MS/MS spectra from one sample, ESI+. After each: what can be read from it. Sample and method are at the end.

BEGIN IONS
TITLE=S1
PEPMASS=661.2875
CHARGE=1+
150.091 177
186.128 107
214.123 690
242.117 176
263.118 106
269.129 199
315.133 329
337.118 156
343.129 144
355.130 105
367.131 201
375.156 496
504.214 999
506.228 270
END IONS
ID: No confident match or formula. Elutes at 434 s.

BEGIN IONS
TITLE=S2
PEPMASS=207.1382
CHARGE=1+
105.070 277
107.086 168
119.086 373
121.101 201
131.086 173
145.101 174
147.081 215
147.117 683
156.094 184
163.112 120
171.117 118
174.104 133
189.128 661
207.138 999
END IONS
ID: The ion is C13H19O2+. Confidence 1.00. Elutes at 434 s.
Peak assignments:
  m/z 207.138 C13H19O2+ (precursor)
  m/z 189.128 C13H17O+ (H2O lost)
  m/z 174.104 C12H14O+•
  m/z 171.117 C13H15+ (2 H2O lost)
  m/z 163.112 C11H15O+ (C2H4O lost)
  m/z 156.094 C12H12+•
  m/z 147.117 C11H15+ (C2H4O2 lost)
  m/z 147.081 C10H11O+ (C3H8O lost)
  m/z 145.101 C11H13+ (C2H6O2 lost)
  m/z 131.086 C10H11+ (C3H8O2 lost)
  m/z 121.101 C9H13+ (C4H6O2 lost)
  m/z 119.086 C9H11+ (C4H8O2 lost)
  m/z 107.086 C8H11+
  m/z 105.070 C8H9+

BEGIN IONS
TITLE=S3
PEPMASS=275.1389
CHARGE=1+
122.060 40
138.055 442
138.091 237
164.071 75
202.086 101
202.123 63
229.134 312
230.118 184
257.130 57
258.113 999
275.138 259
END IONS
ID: The ion is C15H19N2O3+. Confidence 0.98. Elutes at 435 s.
Peak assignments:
  m/z 275.138 C15H19N2O3+ (precursor)
  m/z 258.113 C15H16NO3+ (NH3 lost)
  m/z 230.118 C14H16NO2+ (CH3NO lost)
  m/z 229.134 C14H17N2O+ (CH2O2 lost)
  m/z 202.123 C13H16NO+ (C2H3NO2 lost)
  m/z 202.086 C12H12NO2+ (C3H7NO lost)
  m/z 164.071 C9H10NO2+
  m/z 138.091 C8H12NO+
  m/z 138.055 C7H8NO2+
  m/z 122.060 C7H8NO+

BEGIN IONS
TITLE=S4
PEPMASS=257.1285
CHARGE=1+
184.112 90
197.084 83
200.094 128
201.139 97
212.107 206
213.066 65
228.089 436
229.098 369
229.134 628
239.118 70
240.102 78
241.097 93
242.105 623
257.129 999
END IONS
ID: The ion is C15H17N2O2+. Possibly formed in the source. Confidence 1.00. Elutes at 437 s.
Peak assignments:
  m/z 257.129 C15H17N2O2+ (precursor)
  m/z 242.105 C14H14N2O2+•
  m/z 241.097 C14H13N2O2+ (CH4 lost)
  m/z 240.102 C15H14NO2+ (NH3 lost)
  m/z 239.118 C15H15N2O+ (H2O lost)
  m/z 229.134 C14H17N2O+ (CO lost)
  m/z 229.098 C13H13N2O2+ (C2H4 lost)
  m/z 228.089 C13H12N2O2+•
  m/z 213.066 C12H9N2O2+ (C3H8 lost)
  m/z 212.107 C14H14NO+ (CH3NO lost)
  m/z 201.139 C13H17N2+ (C2O2 lost)
  m/z 200.094 C12H12N2O+•
  m/z 197.084 C13H11NO+•
  m/z 184.112 C13H14N+ (C2H3NO2 lost)

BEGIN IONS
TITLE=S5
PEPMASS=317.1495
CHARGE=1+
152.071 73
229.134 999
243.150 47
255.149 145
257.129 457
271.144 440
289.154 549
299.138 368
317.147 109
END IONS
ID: C17H21N2O4+; most likely C17H20N2O4 as [M+H]+. No structure assigned. Likely class: Tetrapyrroles and derivatives. Confidence 0.86. Elutes at 439 s.
Ranked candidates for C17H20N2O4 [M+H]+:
  CCC1=C(C)C(=O)NC1=Cc1[nH]c(C=O)c(CCC(=O)O)c1C (in silico): 11%
  CCC1=C(C)C(=Cc2[nH]c(C=O)c(CCC(=O)O)c2C)NC1=O (in silico): 5%
  other: 84%
Peak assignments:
  m/z 317.147 C17H21N2O4+ (precursor)
  m/z 299.138 C17H19N2O3+ (H2O lost)
  m/z 289.154 C16H21N2O3+ (CO lost)
  m/z 271.144 C16H19N2O2+ (CH2O2 lost)
  m/z 257.129 C15H17N2O2+ (C2H4O2 lost)
  m/z 255.149 C16H19N2O+ (CH2O3 lost)
  m/z 243.150 C15H19N2O+ (C2H2O3 lost)
  m/z 229.134 C14H17N2O+ (C3H4O3 lost)
  m/z 152.071 C8H10NO2+

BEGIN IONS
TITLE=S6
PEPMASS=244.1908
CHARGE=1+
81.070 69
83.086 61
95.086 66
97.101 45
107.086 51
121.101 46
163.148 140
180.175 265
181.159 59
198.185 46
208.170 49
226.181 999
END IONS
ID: C13H26NO3+; most likely C13H25NO3 as [M+H]+. No structure assigned. Likely class: Fatty Acyls. Confidence 0.99. Elutes at 442 s.
Ranked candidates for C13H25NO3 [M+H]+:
  13-amino-13-oxotridecanoic acid, NC(=O)CCCCCCCCCCCC(=O)O (in silico): 21%
  other: 79%
Peak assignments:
  m/z 226.181 C13H24NO2+ (H2O lost)
  m/z 208.170 C13H22NO+ (2 H2O lost)
  m/z 198.185 C12H24NO+ (CH2O2 lost)
  m/z 181.159 C12H21O+ (CH5NO2 lost)
  m/z 180.175 C12H22N+ (CH2O2 + H2O lost)
  m/z 163.148 C12H19+ (CH7NO3 lost)
  m/z 121.101 C9H13+
  m/z 107.086 C8H11+
  m/z 97.101 C7H13+
  m/z 95.086 C7H11+
  m/z 83.086 C6H11+
  m/z 81.070 C6H9+

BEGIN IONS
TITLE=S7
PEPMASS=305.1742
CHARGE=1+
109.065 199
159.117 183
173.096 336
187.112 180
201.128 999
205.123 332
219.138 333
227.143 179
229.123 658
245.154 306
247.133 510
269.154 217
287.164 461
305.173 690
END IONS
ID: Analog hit: Dihydroartemisinin | CC1CCC2C(C)C(O)OC3OC4(C)CCC1C32OO4 | [M+H-2H2O]+ | delta +56.0262 | +C3H4O. That gives C18H25O4+. The link is tentative. Elutes at 444 s.
Peak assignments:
  m/z 305.173 C18H25O4+ (precursor)
  m/z 287.164 C18H23O3+ (H2O lost)
  m/z 269.154 C18H21O2+ (2 H2O lost)
  m/z 247.133 C15H19O3+ (C3H6O lost)
  m/z 245.154 C16H21O2+ (C2H4O2 lost)
  m/z 229.123 C15H17O2+ (C3H8O2 lost)
  m/z 227.143 C16H19O+ (C2H6O3 lost)
  m/z 219.138 C14H19O2+ (C4H6O2 lost)
  m/z 205.123 C13H17O2+
  m/z 201.128 C14H17O+
  m/z 187.112 C13H15O+
  m/z 173.096 C12H13O+
  m/z 109.065 C7H9O+

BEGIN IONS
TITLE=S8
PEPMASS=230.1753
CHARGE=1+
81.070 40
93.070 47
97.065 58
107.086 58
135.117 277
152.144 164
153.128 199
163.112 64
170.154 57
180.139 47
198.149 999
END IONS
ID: C12H24NO3+; most likely C12H23NO3 as [M+H]+. No structure assigned. Likely class: Fatty Acyls. Confidence 1.00. Elutes at 445 s.
Peak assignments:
  m/z 198.149 C11H20NO2+ (CH4O lost)
  m/z 180.139 C11H18NO+ (CH6O2 lost)
  m/z 170.154 C10H20NO+ (C2H4O2 lost)
  m/z 163.112 C11H15O+ (CH9NO2 lost)
  m/z 153.128 C10H17O+ (C2H7NO2 lost)
  m/z 152.144 C10H18N+ (C2H6O3 lost)
  m/z 135.117 C10H15+ (C2H9NO3 lost)
  m/z 107.086 C8H11+
  m/z 97.065 C6H9O+
  m/z 93.070 C7H9+
  m/z 81.070 C6H9+

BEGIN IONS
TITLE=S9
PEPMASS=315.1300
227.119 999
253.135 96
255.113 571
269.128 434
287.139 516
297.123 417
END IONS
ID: Unassigned. Elutes at 445 s.

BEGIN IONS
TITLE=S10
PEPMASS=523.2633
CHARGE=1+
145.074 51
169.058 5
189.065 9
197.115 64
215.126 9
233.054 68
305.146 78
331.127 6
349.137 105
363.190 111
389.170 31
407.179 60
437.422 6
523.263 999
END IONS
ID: Unknown. Elutes at 446 s.

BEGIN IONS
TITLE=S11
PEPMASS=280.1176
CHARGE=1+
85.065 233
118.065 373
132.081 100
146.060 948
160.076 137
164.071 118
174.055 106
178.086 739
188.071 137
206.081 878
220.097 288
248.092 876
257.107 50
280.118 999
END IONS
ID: The ion is C14H18NO5+. Confidence 0.96. Elutes at 448 s.
Ranked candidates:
  COCc1ccc(C=O)n1C(CCC(=O)OC)C(=O)OC as [M+H-H2O]+: 9%
  COC(=O)CCc1c(C)[nH]c(C(=O)OC)c1CC(=O)OC as [M+H-H2O]+: 4%
  COC(=O)CCc1c[nH]c2c1C(C(=O)OC)CCC2=O as [M+H]+: 4%
  other: 83%
Peak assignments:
  m/z 280.118 C14H18NO5+ (precursor)
  m/z 248.092 C13H14NO4+ (CH4O lost)
  m/z 220.097 C12H14NO3+ (C2H4O2 lost)
  m/z 206.081 C11H12NO3+ (C3H6O2 lost)
  m/z 188.071 C11H10NO2+ (C3H8O3 lost)
  m/z 178.086 C10H12NO2+
  m/z 174.055 C10H8NO2+
  m/z 164.071 C9H10NO2+
  m/z 160.076 C10H10NO+
  m/z 146.060 C9H8NO+
  m/z 132.081 C9H10N+
  m/z 118.065 C8H8N+
  m/z 85.065 C5H9O+

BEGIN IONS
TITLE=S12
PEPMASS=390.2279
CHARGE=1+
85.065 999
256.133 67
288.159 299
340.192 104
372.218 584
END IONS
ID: The ion is C22H32NO5+. Confidence 1.00. Elutes at 451 s.
Peak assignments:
  m/z 372.218 C22H30NO4+ (H2O lost)
  m/z 340.192 C21H26NO3+ (CH6O2 lost)
  m/z 288.159 C17H22NO3+
  m/z 256.133 C16H18NO2+
  m/z 85.065 C5H9O+

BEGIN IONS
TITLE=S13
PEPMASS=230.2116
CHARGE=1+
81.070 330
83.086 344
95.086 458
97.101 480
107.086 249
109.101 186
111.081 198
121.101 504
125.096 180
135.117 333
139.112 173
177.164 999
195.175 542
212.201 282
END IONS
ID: The ion is C13H28NO2+. Likely class: Fatty Acyls. Confidence 0.99. Elutes at 452 s.
Peak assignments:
  m/z 212.201 C13H26NO+ (H2O lost)
  m/z 195.175 C13H23O+ (H2O + NH3 lost)
  m/z 177.164 C13H21+ (2 H2O + NH3 lost)
  m/z 135.117 C10H15+ (C3H13NO2 lost)
  m/z 125.096 C8H13O+
  m/z 121.101 C9H13+
  m/z 111.081 C7H11O+
  m/z 109.101 C8H13+
  m/z 107.086 C8H11+
  m/z 97.101 C7H13+
  m/z 95.086 C7H11+
  m/z 83.086 C6H11+
  m/z 81.070 C6H9+

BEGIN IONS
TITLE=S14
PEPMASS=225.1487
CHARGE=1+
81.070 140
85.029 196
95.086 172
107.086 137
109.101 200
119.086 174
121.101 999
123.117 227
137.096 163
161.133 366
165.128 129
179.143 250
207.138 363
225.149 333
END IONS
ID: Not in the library, but it fragments like Walleminone (C=C1CC(O)C(O)C(C)C(=O)CC2C1CC2(C)C) offset by -28.0313 = -C2H4. Formula C13H20O3, [M+H]+. The scaffold is a hypothesis. Elutes at 453 s.
Peak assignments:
  m/z 225.149 C13H21O3+ (precursor)
  m/z 207.138 C13H19O2+ (H2O lost)
  m/z 179.143 C12H19O+ (CH2O2 lost)
  m/z 161.133 C12H17+ (CH2O2 + H2O lost)
  m/z 137.096 C9H13O+ (C4H8O2 lost)
  m/z 123.117 C9H15+
  m/z 121.101 C9H13+
  m/z 119.086 C9H11+
  m/z 109.101 C8H13+
  m/z 107.086 C8H11+
  m/z 95.086 C7H11+
  m/z 85.029 C4H5O2+
  m/z 81.070 C6H9+

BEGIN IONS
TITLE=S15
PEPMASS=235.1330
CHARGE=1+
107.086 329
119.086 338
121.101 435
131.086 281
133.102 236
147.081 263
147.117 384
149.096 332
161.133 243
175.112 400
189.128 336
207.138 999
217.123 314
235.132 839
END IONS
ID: Level 3: related to the [M+H-2H2O]+ ion of artemisinin, CC1CCC2C(C)C(=O)OC3OC4(C)CCC1C32OO4, with -C (-12.0000 Da). Ion formula C14H19O3+. The formula is firmer than the structure. Elutes at 455 s.
Peak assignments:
  m/z 235.132 C14H19O3+ (precursor)
  m/z 217.123 C14H17O2+ (H2O lost)
  m/z 207.138 C13H19O2+ (CO lost)
  m/z 189.128 C13H17O+ (CH2O2 lost)
  m/z 175.112 C12H15O+ (C2H4O2 lost)
  m/z 161.133 C12H17+ (C2H2O3 lost)
  m/z 149.096 C10H13O+ (C4H6O2 lost)
  m/z 147.117 C11H15+ (C3H4O3 lost)
  m/z 147.081 C10H11O+ (C4H8O2 lost)
  m/z 133.102 C10H13+
  m/z 131.086 C10H11+
  m/z 121.101 C9H13+
  m/z 119.086 C9H11+
  m/z 107.086 C8H11+

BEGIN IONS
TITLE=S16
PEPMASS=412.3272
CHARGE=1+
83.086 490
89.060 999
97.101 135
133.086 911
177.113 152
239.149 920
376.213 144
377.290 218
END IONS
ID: C20H46NO7+; most likely C20H42O7 as [M+NH4]+. No structure assigned. Likely class: Organooxygen compounds. Confidence 0.99. Elutes at 455 s.
Ranked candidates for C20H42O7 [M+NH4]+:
  OCCCCCCCCCCOCCOCCOCCOCCOCCO (in silico): 9%
  CCCCCCCCC(O)COCCOCCOCCOCCOCCO: 7%
  other: 84%
Peak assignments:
  m/z 377.290 C20H41O6+ (H2O + NH3 lost)
  m/z 239.149 C10H23O6+
  m/z 177.113 C8H17O4+
  m/z 133.086 C6H13O3+
  m/z 97.101 C7H13+
  m/z 89.060 C4H9O2+
  m/z 83.086 C6H11+

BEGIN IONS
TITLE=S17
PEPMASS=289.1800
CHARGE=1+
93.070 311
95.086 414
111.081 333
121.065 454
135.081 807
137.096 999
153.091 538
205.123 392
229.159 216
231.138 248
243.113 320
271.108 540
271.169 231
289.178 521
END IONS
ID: The ion is C18H25O3+. Confidence 1.00. Elutes at 456 s.
Peak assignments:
  m/z 289.178 C18H25O3+ (precursor)
  m/z 271.169 C18H23O2+ (H2O lost)
  m/z 231.138 C15H19O2+ (C3H6O lost)
  m/z 229.159 C16H21O+ (C2H4O2 lost)
  m/z 205.123 C13H17O2+ (C5H8O lost)
  m/z 153.091 C9H13O2+
  m/z 137.096 C9H13O+
  m/z 135.081 C9H11O+
  m/z 121.065 C8H9O+
  m/z 111.081 C7H11O+
  m/z 95.086 C7H11+
  m/z 93.070 C7H9+

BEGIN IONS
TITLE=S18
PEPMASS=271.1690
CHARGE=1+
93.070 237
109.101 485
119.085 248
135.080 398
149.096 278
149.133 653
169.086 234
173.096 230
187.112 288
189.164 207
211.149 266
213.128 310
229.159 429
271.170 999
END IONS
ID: Best ion formula, uncertain: C18H23O2+. Confidence 0.79. Elutes at 456 s.
Peak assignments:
  m/z 271.170 C18H23O2+ (precursor)
  m/z 229.159 C16H21O+ (C2H2O lost)
  m/z 213.128 C15H17O+ (C3H6O lost)
  m/z 211.149 C16H19+ (C2H4O2 lost)
  m/z 189.164 C14H21+ (C4H2O2 lost)
  m/z 187.112 C13H15O+ (C5H8O lost)
  m/z 173.096 C12H13O+ (C6H10O lost)
  m/z 149.133 C11H17+
  m/z 149.096 C10H13O+
  m/z 135.080 C9H11O+
  m/z 119.085 C9H11+
  m/z 109.101 C8H13+
  m/z 93.070 C7H9+

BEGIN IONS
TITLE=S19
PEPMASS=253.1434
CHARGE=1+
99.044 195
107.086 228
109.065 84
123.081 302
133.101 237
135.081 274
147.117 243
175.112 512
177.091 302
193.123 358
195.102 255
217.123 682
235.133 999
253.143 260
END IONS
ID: C14H21O4+; most likely C14H20O4 as [M+H]+. No structure assigned. Confidence 0.84. Elutes at 457 s.
Peak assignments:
  m/z 253.143 C14H21O4+ (precursor)
  m/z 235.133 C14H19O3+ (H2O lost)
  m/z 217.123 C14H17O2+ (2 H2O lost)
  m/z 195.102 C11H15O3+ (C3H6O lost)
  m/z 193.123 C12H17O2+ (C2H4O2 lost)
  m/z 177.091 C11H13O2+ (C3H8O2 lost)
  m/z 175.112 C12H15O+ (C2H6O3 lost)
  m/z 147.117 C11H15+
  m/z 135.081 C9H11O+
  m/z 133.101 C10H13+
  m/z 123.081 C8H11O+
  m/z 109.065 C7H9O+
  m/z 107.086 C8H11+
  m/z 99.044 C5H7O2+

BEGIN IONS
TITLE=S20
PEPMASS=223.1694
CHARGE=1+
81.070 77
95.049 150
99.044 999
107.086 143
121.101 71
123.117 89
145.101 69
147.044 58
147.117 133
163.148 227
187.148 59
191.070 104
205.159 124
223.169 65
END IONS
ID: The ion is C14H23O2+. Confidence 1.00. Elutes at 458 s.
Peak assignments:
  m/z 223.169 C14H23O2+ (precursor)
  m/z 205.159 C14H21O+ (H2O lost)
  m/z 187.148 C14H19+ (2 H2O lost)
  m/z 163.148 C12H19+ (C2H4O2 lost)
  m/z 147.117 C11H15+ (C3H8O2 lost)
  m/z 145.101 C11H13+ (C3H10O2 lost)
  m/z 123.117 C9H15+
  m/z 121.101 C9H13+
  m/z 107.086 C8H11+
  m/z 99.044 C5H7O2+
  m/z 95.049 C6H7O+
  m/z 81.070 C6H9+

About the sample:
Species: Pseudo-nitzschia delicatissima
MS platform: Q-Exactive
Preparation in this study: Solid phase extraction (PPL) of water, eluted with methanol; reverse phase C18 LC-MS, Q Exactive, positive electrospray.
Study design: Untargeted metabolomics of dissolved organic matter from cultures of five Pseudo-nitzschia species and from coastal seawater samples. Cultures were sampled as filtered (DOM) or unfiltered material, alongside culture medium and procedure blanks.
Extract: filtered (DOM)
Material: culture dissolved organic matter
Title: Pseudonitzschia Metabolomes
Tags: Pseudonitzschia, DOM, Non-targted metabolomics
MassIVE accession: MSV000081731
